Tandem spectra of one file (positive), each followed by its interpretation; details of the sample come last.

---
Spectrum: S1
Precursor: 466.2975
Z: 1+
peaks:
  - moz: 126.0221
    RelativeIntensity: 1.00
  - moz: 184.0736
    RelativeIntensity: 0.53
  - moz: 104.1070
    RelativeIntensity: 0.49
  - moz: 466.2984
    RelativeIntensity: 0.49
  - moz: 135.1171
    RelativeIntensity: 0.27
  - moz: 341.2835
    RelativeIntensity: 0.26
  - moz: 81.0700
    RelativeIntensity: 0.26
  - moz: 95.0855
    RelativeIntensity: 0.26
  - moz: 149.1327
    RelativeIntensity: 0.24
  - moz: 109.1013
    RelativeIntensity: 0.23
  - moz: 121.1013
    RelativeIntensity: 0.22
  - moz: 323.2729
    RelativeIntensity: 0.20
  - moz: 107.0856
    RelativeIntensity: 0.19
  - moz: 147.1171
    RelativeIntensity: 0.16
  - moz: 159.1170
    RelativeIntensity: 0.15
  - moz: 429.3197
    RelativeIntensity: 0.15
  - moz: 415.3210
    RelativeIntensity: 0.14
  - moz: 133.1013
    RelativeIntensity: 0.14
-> The ion is best explained as C26H44NO4S+. RT 4.7 min.

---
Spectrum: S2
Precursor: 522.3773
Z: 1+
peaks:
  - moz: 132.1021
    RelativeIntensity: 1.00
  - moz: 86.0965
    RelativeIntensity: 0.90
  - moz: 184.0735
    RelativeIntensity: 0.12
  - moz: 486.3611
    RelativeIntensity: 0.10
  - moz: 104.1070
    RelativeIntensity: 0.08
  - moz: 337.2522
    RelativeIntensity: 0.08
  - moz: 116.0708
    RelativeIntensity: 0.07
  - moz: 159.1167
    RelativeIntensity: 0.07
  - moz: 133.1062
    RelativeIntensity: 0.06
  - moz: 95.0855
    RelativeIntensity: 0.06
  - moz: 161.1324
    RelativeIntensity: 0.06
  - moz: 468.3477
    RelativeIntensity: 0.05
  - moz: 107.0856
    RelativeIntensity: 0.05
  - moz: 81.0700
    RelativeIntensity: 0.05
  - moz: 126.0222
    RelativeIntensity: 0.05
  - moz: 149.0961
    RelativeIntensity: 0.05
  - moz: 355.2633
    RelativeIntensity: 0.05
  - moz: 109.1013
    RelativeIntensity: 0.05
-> Likely formula C30H51NO6 ([M+H]+, ion C30H52NO6+). Class: Steroids and steroid derivatives. RT 4.4 min.
Candidates for C30H51NO6 [M+H]+, with the chance of each: CC(C)CC(NC(=O)CCC(C)C1CCC2C3C(O)C(O)C4CC(O)CCC4(C)C3CCC12C)C(=O)O (in silico) (0.20) | Ile/Leu-gMCA, CCC(C)C(NC(=O)CCC(C)C1CCC2C3C(O)C(O)C4CC(O)CCC4(C)C3CCC12C)C(=O)O (in silico) (0.03) | other (0.77)

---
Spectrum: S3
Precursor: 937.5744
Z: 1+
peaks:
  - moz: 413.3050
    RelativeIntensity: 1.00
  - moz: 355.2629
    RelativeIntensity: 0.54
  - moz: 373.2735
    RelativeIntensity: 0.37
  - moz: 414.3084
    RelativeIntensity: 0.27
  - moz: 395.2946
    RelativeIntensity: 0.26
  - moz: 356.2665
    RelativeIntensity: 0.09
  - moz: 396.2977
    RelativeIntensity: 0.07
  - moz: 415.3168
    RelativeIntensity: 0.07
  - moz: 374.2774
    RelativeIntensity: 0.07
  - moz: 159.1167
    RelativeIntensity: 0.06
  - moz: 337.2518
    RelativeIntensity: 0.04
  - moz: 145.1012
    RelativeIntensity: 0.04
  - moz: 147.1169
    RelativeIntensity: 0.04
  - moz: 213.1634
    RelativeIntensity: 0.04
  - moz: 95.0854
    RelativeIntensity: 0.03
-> No annotation. RT 4.4 min.

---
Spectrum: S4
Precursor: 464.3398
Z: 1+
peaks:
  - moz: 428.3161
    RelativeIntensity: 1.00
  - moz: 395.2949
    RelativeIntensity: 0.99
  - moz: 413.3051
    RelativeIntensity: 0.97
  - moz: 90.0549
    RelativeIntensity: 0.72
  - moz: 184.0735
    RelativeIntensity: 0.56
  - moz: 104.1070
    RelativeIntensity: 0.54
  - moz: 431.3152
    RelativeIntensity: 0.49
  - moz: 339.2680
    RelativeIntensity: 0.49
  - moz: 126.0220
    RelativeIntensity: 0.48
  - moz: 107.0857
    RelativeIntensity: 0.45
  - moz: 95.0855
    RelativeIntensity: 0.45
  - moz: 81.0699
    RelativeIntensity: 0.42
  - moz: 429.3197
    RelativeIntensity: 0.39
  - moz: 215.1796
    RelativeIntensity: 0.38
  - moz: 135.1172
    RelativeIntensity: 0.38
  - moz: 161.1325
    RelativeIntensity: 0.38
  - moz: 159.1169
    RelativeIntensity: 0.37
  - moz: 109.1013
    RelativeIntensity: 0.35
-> Main product ions: 428.3161 C27H42NO3+, 90.0549 C3H8NO2+. The ion is best explained as C27H46NO5+. RT 4.7 min.

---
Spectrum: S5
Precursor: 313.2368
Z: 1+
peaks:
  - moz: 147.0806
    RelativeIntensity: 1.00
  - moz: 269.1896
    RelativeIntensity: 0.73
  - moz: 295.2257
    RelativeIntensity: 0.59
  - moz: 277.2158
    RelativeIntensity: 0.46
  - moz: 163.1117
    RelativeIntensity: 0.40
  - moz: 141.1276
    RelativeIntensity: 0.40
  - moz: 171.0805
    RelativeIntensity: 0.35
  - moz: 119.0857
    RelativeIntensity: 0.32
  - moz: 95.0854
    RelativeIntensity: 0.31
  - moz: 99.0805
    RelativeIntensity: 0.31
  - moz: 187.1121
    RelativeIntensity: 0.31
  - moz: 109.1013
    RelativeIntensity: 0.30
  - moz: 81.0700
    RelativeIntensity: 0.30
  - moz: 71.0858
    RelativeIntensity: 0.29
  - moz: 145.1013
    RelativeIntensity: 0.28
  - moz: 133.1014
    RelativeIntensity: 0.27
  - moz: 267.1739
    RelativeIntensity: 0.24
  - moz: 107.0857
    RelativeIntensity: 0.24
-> Assigned ions: 295.2257 C18H31O3+, 277.2158 C18H29O2+, 163.1117 C11H15O+, 147.0806 C10H11O+, 141.1276 C9H17O+, 119.0857 C9H11+. Ion formula C18H33O4+; adduct and structure open. RT 4.3 min.

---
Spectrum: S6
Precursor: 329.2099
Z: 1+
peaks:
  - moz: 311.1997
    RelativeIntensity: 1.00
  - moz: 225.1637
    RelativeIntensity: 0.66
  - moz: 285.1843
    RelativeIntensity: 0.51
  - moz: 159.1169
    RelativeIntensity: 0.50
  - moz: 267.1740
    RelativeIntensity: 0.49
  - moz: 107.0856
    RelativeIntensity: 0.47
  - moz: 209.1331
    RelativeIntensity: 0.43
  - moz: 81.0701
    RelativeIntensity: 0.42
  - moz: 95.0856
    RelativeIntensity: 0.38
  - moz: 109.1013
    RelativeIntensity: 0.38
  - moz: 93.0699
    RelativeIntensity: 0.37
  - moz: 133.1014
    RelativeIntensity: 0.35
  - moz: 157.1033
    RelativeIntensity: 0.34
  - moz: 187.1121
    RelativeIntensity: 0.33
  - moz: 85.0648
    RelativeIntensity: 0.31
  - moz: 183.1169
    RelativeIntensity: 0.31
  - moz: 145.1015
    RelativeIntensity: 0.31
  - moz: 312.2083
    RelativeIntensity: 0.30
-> Fragments: 311.1997 C21H27O2+, 285.1843 C19H25O2+, 267.1740 C19H23O+, 225.1637 C17H21+, 159.1169 C12H15+, 107.0856 C8H11+. Ion formula C21H29O3+; adduct and structure open. RT 4.5 min.

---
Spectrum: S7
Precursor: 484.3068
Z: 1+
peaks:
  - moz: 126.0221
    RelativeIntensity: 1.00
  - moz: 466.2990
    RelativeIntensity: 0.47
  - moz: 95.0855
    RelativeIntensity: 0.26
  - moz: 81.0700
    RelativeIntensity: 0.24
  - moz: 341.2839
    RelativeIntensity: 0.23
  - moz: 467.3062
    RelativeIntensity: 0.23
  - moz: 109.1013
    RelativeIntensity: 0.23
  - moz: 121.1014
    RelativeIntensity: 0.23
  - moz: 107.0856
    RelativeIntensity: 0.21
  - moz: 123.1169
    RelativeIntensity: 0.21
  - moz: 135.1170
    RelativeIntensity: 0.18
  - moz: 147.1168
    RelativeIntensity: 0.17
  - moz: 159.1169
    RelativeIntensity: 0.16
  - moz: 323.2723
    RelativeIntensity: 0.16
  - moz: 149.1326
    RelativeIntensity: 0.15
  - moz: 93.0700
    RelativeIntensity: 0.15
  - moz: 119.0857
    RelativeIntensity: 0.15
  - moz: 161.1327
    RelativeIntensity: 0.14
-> Fragments: 341.2839 C24H37O+, 126.0221 C2H8NO3S+, 121.1014 C9H13+, 109.1013 C8H13+, 95.0855 C7H11+, 81.0700 C6H9+. C26H45NO5S, [M+H]+: Taurolithocholic acid or an isomer (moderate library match). OS(=O)(=O)CCNC(=O)CCC(C)C1CCC2C3CCC4CC(O)CCC4(C)C3CCC12C. Compound class: Lipids and lipid-like molecules / Steroids and steroid derivatives. RT 4.7 min.

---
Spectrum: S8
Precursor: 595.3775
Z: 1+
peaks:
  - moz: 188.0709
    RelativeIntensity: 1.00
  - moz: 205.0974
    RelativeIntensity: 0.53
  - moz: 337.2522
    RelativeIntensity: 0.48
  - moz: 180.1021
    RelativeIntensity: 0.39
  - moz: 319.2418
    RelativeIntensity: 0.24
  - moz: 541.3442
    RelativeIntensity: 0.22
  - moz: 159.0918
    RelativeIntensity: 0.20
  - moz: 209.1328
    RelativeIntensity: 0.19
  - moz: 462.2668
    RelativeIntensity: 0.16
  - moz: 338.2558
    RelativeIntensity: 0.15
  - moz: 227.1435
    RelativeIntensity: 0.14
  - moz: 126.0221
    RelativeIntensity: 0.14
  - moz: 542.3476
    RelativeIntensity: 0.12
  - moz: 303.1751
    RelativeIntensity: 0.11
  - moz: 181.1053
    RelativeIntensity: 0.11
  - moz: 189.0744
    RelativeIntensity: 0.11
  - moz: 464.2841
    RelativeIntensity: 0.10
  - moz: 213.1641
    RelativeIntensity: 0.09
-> Peaks explained: 337.2522 C24H33O+, 205.0974 C11H13N2O2+, 188.0709 C11H10NO2+. Formula C35H50N2O6, ion [M+H]+. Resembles Trp-CA (CC(CCC(=O)NC(Cc1c[nH]c2ccccc12)C(=O)O)C1CCC2C3C(O)CC4CC(O)CCC4(C)C3CC(O)C12C) but not peak for peak; possibly an isomer. RT 4.6 min.

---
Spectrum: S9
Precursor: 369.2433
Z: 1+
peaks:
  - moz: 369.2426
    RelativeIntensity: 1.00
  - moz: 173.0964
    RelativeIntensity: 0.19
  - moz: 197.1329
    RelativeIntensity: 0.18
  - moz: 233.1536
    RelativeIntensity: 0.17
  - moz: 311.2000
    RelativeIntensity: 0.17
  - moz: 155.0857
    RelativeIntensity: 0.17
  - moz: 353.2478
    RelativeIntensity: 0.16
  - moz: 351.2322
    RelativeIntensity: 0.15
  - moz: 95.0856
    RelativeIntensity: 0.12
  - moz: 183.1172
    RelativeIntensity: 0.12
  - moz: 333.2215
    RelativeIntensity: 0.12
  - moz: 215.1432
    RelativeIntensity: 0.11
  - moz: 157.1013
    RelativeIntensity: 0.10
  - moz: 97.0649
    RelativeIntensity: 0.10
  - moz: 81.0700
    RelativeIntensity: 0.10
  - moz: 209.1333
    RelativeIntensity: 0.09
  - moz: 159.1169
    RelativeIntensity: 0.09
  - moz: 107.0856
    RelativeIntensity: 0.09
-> Ion formula C24H33O3+; adduct and structure open. Class: Steroids and steroid derivatives. RT 4.5 min.

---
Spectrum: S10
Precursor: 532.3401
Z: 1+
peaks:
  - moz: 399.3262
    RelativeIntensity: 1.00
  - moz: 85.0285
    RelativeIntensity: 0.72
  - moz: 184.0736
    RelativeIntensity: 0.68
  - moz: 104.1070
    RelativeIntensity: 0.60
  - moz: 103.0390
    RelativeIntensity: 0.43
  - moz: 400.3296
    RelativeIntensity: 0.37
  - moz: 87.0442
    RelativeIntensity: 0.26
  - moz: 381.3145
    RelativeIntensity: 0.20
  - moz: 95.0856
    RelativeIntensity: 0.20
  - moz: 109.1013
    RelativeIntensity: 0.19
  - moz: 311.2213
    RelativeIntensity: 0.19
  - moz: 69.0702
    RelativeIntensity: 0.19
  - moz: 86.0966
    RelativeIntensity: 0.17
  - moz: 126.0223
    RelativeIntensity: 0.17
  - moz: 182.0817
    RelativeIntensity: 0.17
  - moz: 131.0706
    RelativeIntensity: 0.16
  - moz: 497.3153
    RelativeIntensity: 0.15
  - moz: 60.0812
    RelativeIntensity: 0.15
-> Fragments: 184.0736 C5H15NO4P+, 104.1070 C5H14NO+, 85.0285 C4H5O2+. Lipid: LPC 19:3 (C27H50NO7P, [M+H]+). The chain is known only by its carbons and double bonds. RT 4.6 min.

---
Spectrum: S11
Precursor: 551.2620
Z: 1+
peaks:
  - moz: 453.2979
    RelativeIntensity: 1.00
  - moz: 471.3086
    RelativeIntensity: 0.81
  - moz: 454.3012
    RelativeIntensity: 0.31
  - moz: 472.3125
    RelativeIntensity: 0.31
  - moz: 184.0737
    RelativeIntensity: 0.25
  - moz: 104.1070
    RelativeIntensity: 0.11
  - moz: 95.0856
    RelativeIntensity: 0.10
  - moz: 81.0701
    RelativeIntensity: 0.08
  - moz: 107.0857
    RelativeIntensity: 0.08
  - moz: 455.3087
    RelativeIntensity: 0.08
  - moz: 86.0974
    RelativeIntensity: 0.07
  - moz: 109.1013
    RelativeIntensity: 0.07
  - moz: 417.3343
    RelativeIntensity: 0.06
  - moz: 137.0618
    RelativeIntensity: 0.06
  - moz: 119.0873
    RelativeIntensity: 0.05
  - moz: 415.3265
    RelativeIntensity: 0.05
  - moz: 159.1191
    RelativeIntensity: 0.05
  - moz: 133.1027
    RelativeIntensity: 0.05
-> Likely formula C27H44O8S ([M+Na]+, ion C27H44NaO8S+). Class: Steroids and steroid derivatives. RT 4.5 min.

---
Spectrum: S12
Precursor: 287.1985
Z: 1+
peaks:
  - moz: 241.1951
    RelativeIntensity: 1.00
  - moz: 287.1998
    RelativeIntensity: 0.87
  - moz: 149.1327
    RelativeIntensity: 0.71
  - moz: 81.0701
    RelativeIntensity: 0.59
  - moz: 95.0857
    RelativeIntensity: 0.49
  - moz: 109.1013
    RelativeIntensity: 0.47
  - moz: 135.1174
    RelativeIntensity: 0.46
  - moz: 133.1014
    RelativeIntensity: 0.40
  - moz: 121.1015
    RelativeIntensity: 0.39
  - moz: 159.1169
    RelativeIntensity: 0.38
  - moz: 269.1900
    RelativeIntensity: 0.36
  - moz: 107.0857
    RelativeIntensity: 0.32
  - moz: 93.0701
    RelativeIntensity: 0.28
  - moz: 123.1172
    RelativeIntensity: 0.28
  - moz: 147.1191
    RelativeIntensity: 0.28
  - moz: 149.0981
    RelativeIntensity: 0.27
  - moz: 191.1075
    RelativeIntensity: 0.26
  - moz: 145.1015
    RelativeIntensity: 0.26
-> Assigned ions: 241.1951 C18H25+, 149.1327 C11H17+, 81.0701 C6H9+. Ion formula C19H27O2+; adduct and structure open. RT 4.7 min.

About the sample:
Sample origin: Mus musculus
MS platform: Q-Exactive
Preparation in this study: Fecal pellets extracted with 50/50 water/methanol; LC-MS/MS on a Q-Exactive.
Sample metadata: dose: 4 weeks; cage: 10; time: collection 9; latitude and longitude as deposited: 32.84 N, 117.26 W; setting: In chamber; genotype: LDLR knockout; treatment: intermittent hypoxia (IHH); extract: 50/50 water/methanol; material: feces; medium: high-fat diet
Project: Mouse Fecal Metabolites
Keywords: Mouse, Fecal, Feces
